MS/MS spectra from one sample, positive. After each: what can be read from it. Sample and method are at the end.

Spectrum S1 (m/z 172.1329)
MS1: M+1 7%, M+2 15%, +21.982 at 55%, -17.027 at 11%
> 25 %: 109.101 [C8H13+ (CH5NO2 lost)] 67.054 [C5H7+] 150.131 55.054 [C4H7+]
Assignment: Ion formula C9H18NO2+; adduct and structure open. (p = 1.00). Retention time: 3.4 min. CE 50.

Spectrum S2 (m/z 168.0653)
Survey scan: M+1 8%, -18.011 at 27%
> 25 %: 150.055 [C8H8NO2+ (H2O lost)]
≤ 25 %: 94.065 [C6H8N+ (C2H2O3 lost)] 168.066 [precursor] 122.060 [C7H8NO+ (CH2O2 lost)] 67.054 [C5H7+] 106.065 [C7H8N+ (CH2O3 lost)] 69.029 47.915
Assignment: C8H10NO3+; most likely C8H9NO3 as [M+H]+. No structure assigned. Likely class: Pyridines and derivatives. (p = 1.00). Retention time: 3.4 min. CE 50.
Structure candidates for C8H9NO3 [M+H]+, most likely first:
Pyridoxal, Cc1ncc(CO)c(C=O)c1O (0.15)
none of these (0.85)

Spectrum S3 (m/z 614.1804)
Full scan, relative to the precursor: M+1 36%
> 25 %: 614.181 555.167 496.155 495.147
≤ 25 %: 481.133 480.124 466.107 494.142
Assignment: Unassigned. Retention time: 3.4 min. CE 50.

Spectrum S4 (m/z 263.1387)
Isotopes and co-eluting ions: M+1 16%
> 25 %: 158.060 [C10H8NO+] 60.081 [C3H10N+] 130.065 [C9H8N+] 204.065 [C11H10NO3+ (C3H9N lost)] 132.045 [C8H6NO+] 176.071 [C10H10NO2+ (C4H9NO lost)] 263.141 [precursor] 186.056
≤ 25 %: 148.076 [C9H10NO+] 70.902 120.033
Assignment: Ion formula C14H19N2O3+; adduct and structure open. (p = 1.00). Retention time: 3.4 min. CE 50.

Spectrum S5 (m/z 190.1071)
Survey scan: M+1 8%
> 25 %: 190.108 [precursor] 58.065 [C3H8N+] 59.073
≤ 25 %: 110.080
Assignment: Ion formula C8H16NO4+; adduct and structure open. (p = 0.99). Retention time: 3.4 min. CE 50.

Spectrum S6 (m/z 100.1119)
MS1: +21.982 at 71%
> 25 %: 100.112 [precursor] 83.085 [C6H11+ (NH3 lost)] 55.054 [C4H7+ (C2H7N lost)]
≤ 25 %: 76.901
Assignment: Ion formula C6H14N+; adduct and structure open. (p = 1.00). Retention time: 3.4 min. CE 50.

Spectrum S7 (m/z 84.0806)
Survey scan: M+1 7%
> 25 %: 42.034 [C2H4N+ (C3H6 lost)] 84.081 [precursor]
≤ 25 %: 54.970 49.960
Assignment: Ion formula C5H10N+; adduct and structure open. Possibly formed in the source. (p = 1.00). Retention time: 3.4 min. CE 50.

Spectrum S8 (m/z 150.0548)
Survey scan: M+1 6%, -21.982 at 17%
> 25 %: 150.055 [precursor] 94.065 [C6H8N+ (C2O2 lost)] 67.054 [C5H7+ (C3HNO2 lost)]
≤ 25 %: 122.060 [C7H8NO+ (CO lost)] 41.058 56.933 74.064 41.987
Assignment: Ion formula C8H8NO2+; adduct and structure open. (p = 1.00). Retention time: 3.4 min. CE 50.

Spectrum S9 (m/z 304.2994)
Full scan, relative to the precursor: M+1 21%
> 25 %: 91.054 [C7H7+] 304.300 [precursor] 58.065 [C3H8N+]
≤ 25 %: 212.237 [C14H30N+ (C7H8 lost)]
Assignment: [M]+ of C21H38N: Benzododecinium, CCCCCCCCCCCC[N+](C)(C)Cc1ccccc1, or an isomer much like it. Likely class: Benzene and substituted derivatives. (p = 0.97). Retention time: 3.4 min. CE 50.
Structure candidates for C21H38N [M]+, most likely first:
Benzododecinium, CCCCCCCCCCCC[N+](C)(C)Cc1ccccc1 (0.97)
none of these (0.03)

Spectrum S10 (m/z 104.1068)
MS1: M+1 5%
> 25 %: 104.107 [precursor]
≤ 25 %: 60.081 [C3H10N+ protonated trimethylamine] 45.033 [C2H5O+ (C3H9N lost)] 58.065 [C3H8N+ dimethyliminium] 42.034
Assignment: Putatively Choline (C5H14NO, [M]+): C[N+](C)(C)CCO. Class: Organonitrogen compounds. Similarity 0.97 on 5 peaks. Retention time: 3.4 min. CE 50.

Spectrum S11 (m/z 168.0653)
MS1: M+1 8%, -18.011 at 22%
> 25 %: 150.055 [C8H8NO2+ (H2O lost)]
≤ 25 %: 122.060 [C7H8NO+ (CH2O2 lost)] 168.066 [precursor] 94.065 [C6H8N+ (C2H2O3 lost)] 67.054 [C5H7+] 61.910
Assignment: C8H10NO3+; most likely C8H9NO3 as [M+H]+. No structure assigned. Likely class: Pyridines and derivatives. (p = 1.00). Retention time: 3.4 min. CE 50.
Structure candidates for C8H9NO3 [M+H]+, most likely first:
Pyridoxal, Cc1ncc(CO)c(C=O)c1O (0.15)
none of these (0.85)

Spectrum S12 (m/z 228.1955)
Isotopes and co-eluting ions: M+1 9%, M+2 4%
> 25 %: 95.085 [C7H11+] 55.054 [C4H7+] 67.054 [C5H7+] 81.070 [C6H9+] 109.953 109.102 [C8H13+] 60.932
Assignment: Ion formula C13H26NO2+; adduct and structure open. (p = 1.00). Retention time: 3.4 min. CE 50.

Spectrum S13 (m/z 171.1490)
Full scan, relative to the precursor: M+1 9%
> 25 %: 72.044 [C3H6NO+ (C6H13N lost)] 46.065 [C2H8N+] 89.071 [C3H9N2O+ (C6H10 lost)] 171.150 [precursor] 83.086 [C6H11+ (C3H8N2O lost)]
≤ 25 %: 108.976 143.845
Assignment: 3-Cyclohexyl-1,1-dimethylurea, CN(C)C(=O)NC1CCCCC1; C9H18N2O, [M+H]+. No standard was run. Likely class: Organic carbonic acids and derivatives. (p = 0.90). Retention time: 3.4 min. CE 50.
Structure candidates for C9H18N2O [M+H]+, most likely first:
3-Cyclohexyl-1,1-dimethylurea, CN(C)C(=O)NC1CCCCC1 (0.90)
none of these (0.10)

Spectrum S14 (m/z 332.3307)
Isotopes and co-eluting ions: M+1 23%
> 25 %: 91.054 [C7H7+] 332.331 [precursor] 58.065 [C3H8N+]
≤ 25 %: 240.268 [C16H34N+ (C7H8 lost)]
Assignment: [M]+ of C23H42N: Benzyl-dimethyl-tetradecylammonium, CCCCCCCCCCCCCC[N+](C)(C)Cc1ccccc1, or an isomer much like it. Likely class: Benzene and substituted derivatives. (p = 0.97). Retention time: 3.4 min. CE 50.
Structure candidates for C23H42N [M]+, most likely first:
Benzyl-dimethyl-tetradecylammonium, CCCCCCCCCCCCCC[N+](C)(C)Cc1ccccc1 (0.97)
none of these (0.03)

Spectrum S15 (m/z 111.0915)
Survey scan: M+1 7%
> 25 %: 111.092 [precursor]
≤ 25 %: 70.065 [C4H8N+ (C2H3N lost)] 83.060 [C4H7N2+ (C2H4 lost)]
Assignment: Ion formula C6H11N2+; adduct and structure open. (p = 1.00). Retention time: 3.5 min. CE 50.

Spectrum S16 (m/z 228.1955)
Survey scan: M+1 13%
> 25 %: 95.085 [C7H11+] 67.054 [C5H7+] 81.070 [C6H9+] 60.081 71.932 55.054 [C4H7+]
Assignment: Ion formula C13H26NO2+; adduct and structure open. (p = 1.00). Retention time: 3.4 min. CE 50.

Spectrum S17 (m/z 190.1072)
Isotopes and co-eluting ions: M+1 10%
> 25 %: 190.107 [precursor] 59.073 58.065 [C3H8N+]
≤ 25 %: 75.917
Assignment: Ion formula C8H16NO4+; adduct and structure open. (p = 0.94). Retention time: 3.4 min. CE 50.

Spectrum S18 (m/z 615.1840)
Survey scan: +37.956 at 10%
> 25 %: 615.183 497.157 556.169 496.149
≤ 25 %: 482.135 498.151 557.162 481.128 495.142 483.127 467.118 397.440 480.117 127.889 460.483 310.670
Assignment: Not annotated. Retention time: 3.5 min. CE 50.

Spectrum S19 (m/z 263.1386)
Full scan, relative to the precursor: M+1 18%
> 25 %: 60.081 [C3H10N+] 158.060 [C10H8NO+] 130.065 [C9H8N+] 176.071 [C10H10NO2+ (C4H9NO lost)] 204.067 132.045 [C8H6NO+]
Assignment: Ion formula C14H19N2O3+; adduct and structure open. (p = 1.00). Retention time: 3.5 min. CE 50.
Structure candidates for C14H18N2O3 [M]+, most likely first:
C[N+](C)(C)C(Cc1c[nH]c2ccc(O)cc12)C(=O)[O-] (0.30)
none of these (0.70)

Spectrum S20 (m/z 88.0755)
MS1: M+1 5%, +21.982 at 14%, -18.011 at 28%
> 25 %: 88.076 [precursor] 70.065 [C4H8N+ (H2O lost)]
≤ 25 %: 43.018 [C2H3O+ (C2H7N lost)] 43.022
Assignment: C4H10NO+; most likely C4H9NO as [M+H]+. No structure assigned. (p = 0.99). Retention time: 3.4 min. CE 50.
Structure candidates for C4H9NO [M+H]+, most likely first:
3-aminobutan-2-one, CC(=O)C(C)N (0.12)
3-methylazetidin-3-ol, CC1(O)CNC1 (0.03)
none of these (0.85)

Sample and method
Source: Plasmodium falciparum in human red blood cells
Mass spectrometer: Thermo Orbitrap Exploris 240
Health: infected
Treatment: vehicle (DMSO)
Time: 12 h
Material: red blood cells
Strain: PfD7-GFP
This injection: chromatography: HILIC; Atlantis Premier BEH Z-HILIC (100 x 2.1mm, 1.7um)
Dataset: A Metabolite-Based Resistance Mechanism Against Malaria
